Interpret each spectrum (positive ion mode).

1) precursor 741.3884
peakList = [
    (120.0800,93),
    (155.0810,255,"C7H11N2O2+"),
    (183.1492,157,"C10H19N2O+"),
    (217.1338,162,"C13H17N2O+"),
    (230.1135,681),
    (231.1159,78),
    (245.1287,99),
    (252.1347,120),
    (302.1497,84),
    (337.2233,298),
    (365.2183,233),
    (415.2198,89),
    (484.2916,296),
    (485.2942,81),
    (512.2866,350),
    (513.2896,102),
    (594.3237,98),
    (741.3909,1000,"precursor")
]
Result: Likely formula C36H52N8O9 ([M+H]+, ion C36H53N8O9+). Retention time: 5.1 min.
Chance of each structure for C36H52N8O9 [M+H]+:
CCC(C)C(NC(=O)C1CCCN1C(=O)CNC(=O)C1CCCN1C(=O)C(N)Cc1ccccc1)C(=O)N1CCCC1C(=O)NC(CC(N)=O)C(=O)O 0.48
other 0.52

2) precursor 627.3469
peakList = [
    (116.0697,166,"C5H10NO2+"),
    (127.0850,124,"C6H11N2O+"),
    (155.0807,380,"C7H11N2O2+"),
    (183.1492,202,"C10H19N2O+"),
    (197.1282,201,"C10H17N2O2+"),
    (201.1229,126,"C9H17N2O3+"),
    (211.1443,146,"C11H19N2O2+"),
    (217.1333,275,"C13H17N2O+"),
    (229.1545,1000,"C11H21N2O3+"),
    (230.1574,125),
    (245.1293,243),
    (286.1758,248),
    (312.1913,191),
    (326.2072,346),
    (337.2232,149),
    (383.2291,843),
    (384.2323,173),
    (627.3485,542,"precursor")
]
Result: Likely formula C32H46N6O7 ([M+H]+, ion C32H47N6O7+). Likely class: Polypeptides. Retention time: 5.4 min.
Chance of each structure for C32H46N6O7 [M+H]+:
Isoleucine, L-prolyl-phenylalanyl-prolylglycyl-prolyl-, CCC(C)C(NC(=O)C1CCCN1C(=O)CNC(=O)C1CCCN1C(=O)C(Cc1ccccc1)NC(=O)C1CCCN1)C(=O)O 0.20
CC(C)CC(NC(=O)C1CCCN1C(=O)CNC(=O)C1CCCN1C(=O)C(N)Cc1ccccc1)C(=O)N1CCCC1C(=O)O (in silico) 0.04
other 0.76

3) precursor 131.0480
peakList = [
    (95.0475,104),
    (102.0469,94),
    (102.0650,33),
    (103.0528,1000,"C8H7+ loss of CO"),
    (104.0561,80),
    (105.0438,156),
    (105.0664,52)
]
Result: The ion is C9H7O+. Retention time: 6.3 min.
Chance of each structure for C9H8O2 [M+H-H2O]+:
Cinnamic acid, O=C(O)C=Cc1ccccc1 0.30
other 0.70

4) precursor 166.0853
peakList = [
    (95.0476,175,"C6H7O+ loss of C3H5NO"),
    (95.0584,118),
    (98.9543,142),
    (99.0145,106),
    (100.9281,106),
    (103.0522,1000,"C8H7+ loss of CH5NO2"),
    (104.9589,102),
    (105.0568,98),
    (106.9896,130),
    (108.0341,106),
    (108.0661,248),
    (112.0467,94),
    (116.0471,94,"C8H6N+ loss of CH6O2"),
    (116.9704,106),
    (120.0795,874),
    (122.1012,94),
    (130.0645,199,"C9H8N+ loss of 2 H2O"),
    (131.0484,122,"C9H7O+ loss of H2O + NH3")
]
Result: Likely formula C9H11NO2 ([M+H]+, ion C9H12NO2+). Retention time: 6.8 min.

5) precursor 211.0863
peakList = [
    (98.0587,116),
    (114.0903,52),
    (115.0535,271),
    (138.1276,48),
    (139.0554,55),
    (140.0484,155),
    (142.0646,70),
    (153.0671,33),
    (154.0725,66),
    (166.0655,79,"C12H8N+ loss of CH3NO"),
    (167.0609,193,"C11H7N2+ loss of C2H4O"),
    (168.0680,178),
    (169.0762,1000,"C11H9N2+ loss of C2H2O"),
    (170.0786,89),
    (192.0680,160),
    (193.0760,772,"C13H9N2+ loss of H2O"),
    (194.0800,120),
    (211.0867,828,"precursor")
]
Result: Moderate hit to 1-acetyl beta carboline, c1cc2c([nH]c3ccccc32)c(C(C)=O)n1; C13H10N2O as [M+H]+. The formula is firmer than the structure. Compound class: Harmala alkaloids. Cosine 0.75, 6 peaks. Retention time: 7.3 min.

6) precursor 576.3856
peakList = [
    (110.0703,817,"C5H8N3+"),
    (178.1340,203,"C10H16N3+"),
    (185.1650,87,"C10H21N2O+"),
    (213.1232,186,"C10H17N2O3+"),
    (213.1601,121),
    (223.1557,236),
    (227.1749,266,"C12H23N2O2+"),
    (251.1502,465),
    (324.1590,166),
    (326.2437,134),
    (346.2244,117,"C18H28N5O2+"),
    (350.2180,157,"C17H28N5O3+"),
    (364.2342,265,"C18H30N5O3+"),
    (435.3090,118),
    (463.3020,247),
    (477.3187,84,"C24H41N6O4+ loss of C5H9NO"),
    (548.3911,191,"C28H50N7O4+ loss of CO"),
    (576.3867,1000,"precursor")
]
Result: Likely formula C29H49N7O5 ([M+H]+, ion C29H50N7O5+). Likely class: Carboxylic acids and derivatives. Retention time: 7.3 min.

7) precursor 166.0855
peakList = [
    (97.0049,79),
    (98.0039,107),
    (99.9467,86),
    (103.0528,811,"C8H7+ loss of CH5NO2"),
    (104.0562,179),
    (108.0693,93),
    (110.0615,96),
    (113.0710,124),
    (116.0546,124),
    (118.0645,86,"C8H8N+ loss of CH4O2"),
    (120.0798,1000),
    (121.0757,306),
    (122.0789,100),
    (126.0333,82),
    (126.1275,82),
    (127.9383,100),
    (138.0869,79),
    (139.0896,96)
]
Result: Likely formula C9H11NO2 ([M+H]+, ion C9H12NO2+). Retention time: 7.5 min.
Chance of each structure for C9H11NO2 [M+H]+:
Atrolactamide, CC(O)(C(N)=O)c1ccccc1 0.22
Phenylalanine, NC(Cc1ccccc1)C(=O)O 0.09
other 0.69

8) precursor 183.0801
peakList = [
    (97.9678,74),
    (115.0536,1000,"C9H7+ loss of C4H4O"),
    (127.0529,402,"C10H7+ loss of C3H4O"),
    (128.0611,926),
    (129.0686,337,"C10H9+ loss of C3H2O"),
    (141.0697,104,"C11H9+ loss of C2H2O"),
    (145.0638,114,"C10H9O+ loss of C3H2"),
    (152.0614,285),
    (153.0698,768,"C12H9+ loss of CH2O"),
    (154.0766,467),
    (155.0592,187),
    (155.0849,947,"C12H11+ loss of CO"),
    (156.0884,132),
    (164.0633,170),
    (165.0704,808,"C13H9+ loss of H2O"),
    (166.0731,104),
    (181.0650,151),
    (183.0802,432,"precursor")
]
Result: The ion is C13H11O+. Retention time: 8.4 min.

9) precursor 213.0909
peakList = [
    (103.0531,271,"C8H7+"),
    (107.0481,1000,"C7H7O+"),
    (108.0515,84),
    (109.0269,87,"C6H5O2+"),
    (115.0526,110,"C9H7+ loss of C5H6O2"),
    (121.0273,118,"C7H5O2+ loss of C7H8"),
    (128.0619,124),
    (135.0435,342,"C8H7O2+ loss of C6H6"),
    (141.0692,97,"C11H9+ loss of C3H4O2"),
    (151.0533,113,"C12H7+ loss of C2H6O2"),
    (152.0613,494),
    (153.0662,110),
    (165.0697,656,"C13H9+ loss of CH4O2"),
    (166.0767,179),
    (167.0851,188,"C13H11+ loss of CH2O2"),
    (176.0619,146),
    (177.0687,142,"C14H9+ loss of 2 H2O"),
    (213.0901,88,"precursor")
]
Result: The ion is C14H13O2+. Retention time: 8.8 min.

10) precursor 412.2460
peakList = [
    (95.0842,31,"C7H11+"),
    (98.9832,61),
    (109.0999,41,"C8H13+"),
    (119.0852,239),
    (155.0098,55,"C3H8O5P+"),
    (240.2322,138,"C15H30NO+"),
    (271.2267,1000,"C16H31O3+"),
    (272.2295,185),
    (351.1938,37,"C16H32O6P+ loss of C2H7NO")
]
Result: Level 3: C18H38NO7P | [M+H]+ | LPE 13:0 or isomer. (lysophosphatidylethanolamine). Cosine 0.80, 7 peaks. Retention time: 8.9 min.

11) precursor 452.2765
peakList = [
    (95.0840,104,"C7H11+"),
    (97.0993,57,"C7H13+"),
    (98.9825,75,"H4O4P+"),
    (109.0991,45,"C8H13+"),
    (121.1008,33),
    (123.1162,33),
    (135.1155,45,"C10H15+"),
    (149.1310,30),
    (155.0101,82),
    (216.0635,49),
    (237.2239,50),
    (280.2627,197,"C18H34NO+"),
    (285.2424,39),
    (311.2578,1000,"C19H35O3+"),
    (312.2611,201),
    (313.2635,32)
]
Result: [M+H]+ of LPE 16:1, C21H42NO7P (rule-based lipid annotation). Retention time: 9.8 min.

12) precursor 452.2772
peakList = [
    (95.0838,48,"C7H11+"),
    (97.0995,37),
    (98.9831,39),
    (121.1001,32),
    (155.0100,60),
    (173.0204,30),
    (216.0644,35),
    (237.2222,48,"C16H29O+"),
    (280.2641,125,"C18H34NO+"),
    (311.2581,1000,"C19H35O3+"),
    (312.2609,192)
]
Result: [M+H]+ of LPE 16:1, C21H42NO7P. Retention time: 9.8 min.

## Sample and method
Sample origin: Photorhabdus or Xenorhabdus
MS platform: impact
Preparation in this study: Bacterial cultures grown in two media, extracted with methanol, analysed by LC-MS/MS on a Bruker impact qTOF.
Extract: methanol
Method: Bruker impact qTOF LC-MS/MS
Material: bacterial culture extract
Data set: PhotoXeno Thai screen
